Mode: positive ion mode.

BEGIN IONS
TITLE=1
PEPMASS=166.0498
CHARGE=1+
166.049 100 C8H8NO3+ (precursor)
149.023 68 C8H5O3+ loss of NH3
123.044 16 C7H7O2+ loss of HNCO
105.033 8 C7H5O+ loss of CH3NO2
79.054 6 C6H7+ loss of C2HNO3
138.054 5 C7H8NO2+ loss of CO
138.091 4
142.966 3
124.075 3
148.074 2
82.959 2
109.857 1
94.959 1
80.882 1
80.878 1
73.888 1
110.862 1
119.020 1
END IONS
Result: The ion is C8H8NO3+. Class: Benzene and substituted derivatives. RT = 2.9 min

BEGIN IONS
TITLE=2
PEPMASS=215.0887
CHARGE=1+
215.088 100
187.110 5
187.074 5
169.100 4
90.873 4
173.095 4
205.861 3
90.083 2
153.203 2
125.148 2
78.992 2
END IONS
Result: Not annotated. RT = 3.1 min

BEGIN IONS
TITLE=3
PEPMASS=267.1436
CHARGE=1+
117.054 100 C5H9O3+ loss of C6H14O4
89.059 11 C4H9O2+ loss of C7H14O5
59.049 9 C3H7O+
133.085 6
239.104 5
250.104 4
125.059 3
131.069 3
87.043 2
246.236 2
106.930 2
222.108 2
183.934 2
83.049 2
78.943 2
123.078 2
133.100 2
93.064 2
END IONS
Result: C11H23O7+; most likely C11H22O7 as [M+H]+. No structure assigned. Class: Carboxylic acids and derivatives. RT = 4.5 min.
Ranked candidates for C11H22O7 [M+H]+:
COC(=O)COCCOCCOCCOCCO: 0.26
something else: 0.74

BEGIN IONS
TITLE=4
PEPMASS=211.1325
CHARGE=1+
99.044 100 C5H7O2+ loss of C7H12O
169.122 36 C10H17O2+ loss of C2H2O
95.049 28 C6H7O+ loss of C6H12O2
135.080 25 C9H11O+ loss of C3H8O2
109.064 21 C7H9O+ loss of C5H10O2
175.111 16 C12H15O+ loss of 2 H2O
211.131 13 C12H19O3+ (precursor)
133.101 12 C10H13+ loss of C2H6O3
183.079 11
153.090 10 C9H13O2+ loss of C3H6O
151.111 9 C10H15O+ loss of C2H4O2
193.122 7 C12H17O2+ loss of H2O
147.116 7 C11H15+ loss of CH2O2 + H2O
93.069 7 C7H9+ loss of C5H10O3
71.049 6 C4H7O+ loss of C8H12O2
196.088 6
151.075 6 C9H11O2+ loss of C3H8O
165.090 5 C10H13O2+ loss of C2H6O
183.116 5
193.084 5
77.879 3
119.085 3
126.936 3
63.940 3
193.099 3
54.069 2
END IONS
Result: The ion is C12H19O3+. RT = 4.8 min

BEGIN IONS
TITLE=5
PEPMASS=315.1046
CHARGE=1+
255.083 100 C10H16NaO6+ loss of C2H4O2
315.104 89 C12H20NaO8+ (precursor)
117.054 37 C5H9O3+ loss of C7H11NaO5
233.101 7 C10H17O6+ loss of C2H3NaO2
191.091 7 C8H15O5+ loss of C4H5NaO3
269.118 6
173.080 5 C8H13O4+ loss of C4H7NaO4
113.059 4
201.090 3
297.114 3
213.090 3
60.979 2
197.132 2
269.156 2
120.164 2
171.118 2
223.859 2
66.980 2
80.046 2
END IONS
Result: C12H20NaO8+; most likely C12H20O8 as [M+Na]+. No structure assigned. Class: Glycerolipids. RT = 6.3 min.
Ranked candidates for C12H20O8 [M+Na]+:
[3-(2,3-diacetyloxypropoxy)-2-hydroxypropyl] acetate, CC(=O)OCC(O)COCC(COC(C)=O)OC(C)=O: 0.33
CC(=O)OCC(COCC(CO)OC(C)=O)OC(C)=O: 0.16
[2-(2,3-diacetyloxypropoxy)-3-hydroxypropyl] acetate, CC(=O)OCC(CO)OCC(COC(C)=O)OC(C)=O: 0.09
[3-acetyloxy-2-(2-acetyloxy-1-methoxyethoxy)propyl] acetate, COC(COC(C)=O)OC(COC(C)=O)COC(C)=O: 0.03
something else: 0.39

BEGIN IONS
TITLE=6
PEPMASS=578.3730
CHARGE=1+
89.059 100 C4H9O2+
133.086 62 C6H13O3+
87.043 14 C4H7O2+
103.038 9 C4H7O3+
107.070 6 C4H11O3+
177.112 6 C8H17O4+
131.069 3
END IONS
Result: C25H56NO13+; most likely C25H52O13 as [M+NH4]+. No structure assigned. RT = 6.9 min.
Ranked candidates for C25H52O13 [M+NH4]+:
COCCOCCOCCOCCOCCOCCOCCOCCOCCOCCOCCOCCO: 0.19
CC(O)COCCOCCOCCOCCOCCOCCOCCOCCOCCOCCOCCO: 0.11
something else: 0.70

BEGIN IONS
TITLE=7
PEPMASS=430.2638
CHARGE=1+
87.044 100 C4H7O2+
89.059 17 C4H9O2+
133.086 14 C6H13O3+
131.070 3
177.111 2
149.993 2
END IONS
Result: C18H40NO10+; most likely C18H36O10 as [M+NH4]+. No structure assigned. RT = 6.9 min.
Ranked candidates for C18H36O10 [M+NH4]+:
CC(=O)OCCOCCOCCOCCOCCOCCOCCOCCO (in silico): 0.19
OCCOCCOCCOC=COCCOCCOCCOCCOCCO: 0.04
something else: 0.77

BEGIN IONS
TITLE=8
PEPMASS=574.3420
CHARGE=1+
143.070 100 C7H11O3+
99.044 17 C5H7O2+
89.059 15 C4H9O2+
133.086 11 C6H13O3+
166.122 3
145.000 2
135.892 1
479.344 1
530.646 1
373.177 1
115.005 1
112.968 1
476.221 1
286.968 1
71.049 1
263.803 1
473.829 1
303.268 1
169.118 1
END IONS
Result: C25H52NO13+; most likely C25H48O13 as [M+NH4]+. No structure assigned. RT = 8.2 min.
Ranked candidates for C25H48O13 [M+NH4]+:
C=CC(=O)OCCOCCOCCOCCOCCOCCOCCOCCOCCOCCOCCO: 0.20
CC(=O)CCC(=O)OCCOCCOCCOCCOCCOCCOCCOCCOCCOCCO (in silico): 0.13
something else: 0.67

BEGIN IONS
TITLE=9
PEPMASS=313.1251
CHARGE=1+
313.125 100 C13H22NaO7+ (precursor)
227.089 70 C9H16NaO5+ loss of C4H6O2
209.078 34 C9H14NaO4+ loss of C4H8O3
213.073 31 C8H14NaO5+ loss of C5H8O2
195.062 23 C8H12NaO4+ loss of C5H10O3
141.052 7 C5H10NaO3+ loss of C8H12O4
127.037 6 C4H8NaO3+ loss of C9H14O4
109.026 2
161.086 2
95.998 2
155.953 2
60.057 2
147.101 2
155.989 2
295.000 2
95.063 2
239.142 2
170.141 1
END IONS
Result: C13H22NaO7+; most likely C13H22O7 as [M+Na]+. No structure assigned. RT = 8.7 min.
Ranked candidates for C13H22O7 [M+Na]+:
COC(=O)CC(C)OC(=O)CC(C)OC(=O)CC(C)O: 0.13
something else: 0.87

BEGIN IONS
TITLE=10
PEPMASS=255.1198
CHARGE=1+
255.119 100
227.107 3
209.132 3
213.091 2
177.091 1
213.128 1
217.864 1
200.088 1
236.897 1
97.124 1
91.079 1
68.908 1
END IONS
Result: Not annotated. RT = 8.9 min

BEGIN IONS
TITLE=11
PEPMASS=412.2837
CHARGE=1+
412.284 100 C26H38NO3+ (precursor)
258.185 51 C17H24NO+ loss of C9H14O2
394.272 23
270.185 14 C18H24NO+ loss of C8H14O2
110.095 6 C7H12N+
288.192 5
257.176 5 C17H23NO+•
129.959 3
81.024 3
52.908 3
274.842 3
191.248 2
END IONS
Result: The ion is C26H38NO3+. RT = 9.1 min

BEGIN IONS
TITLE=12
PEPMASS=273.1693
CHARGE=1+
129.054 100 C6H9O3+ loss of C8H16O2
273.169 70 C14H25O5+ (precursor)
147.065 44 C6H11O4+ loss of C8H14O
101.059 41 C5H9O2+ loss of C9H16O3
111.044 37 C6H7O2+ loss of C8H18O3
201.112 27 C10H17O4+ loss of C4H8O
183.101 11 C10H15O3+ loss of C4H10O2
83.049 8 C5H7O+ loss of C9H18O4
55.054 5 C4H7+
165.091 3
137.096 3
109.101 2
155.106 2
73.064 2
99.044 1
END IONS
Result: The ion is C14H25O5+. RT = 9.2 min

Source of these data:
Source given for the study: environmental samples
Instrument: Q Exactive
Preparation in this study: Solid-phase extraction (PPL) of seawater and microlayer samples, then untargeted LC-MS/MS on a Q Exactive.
Sample: extract: solid-phase extraction (PPL); material: sea surface microlayer; setting: seaspray mesocosm
Dataset: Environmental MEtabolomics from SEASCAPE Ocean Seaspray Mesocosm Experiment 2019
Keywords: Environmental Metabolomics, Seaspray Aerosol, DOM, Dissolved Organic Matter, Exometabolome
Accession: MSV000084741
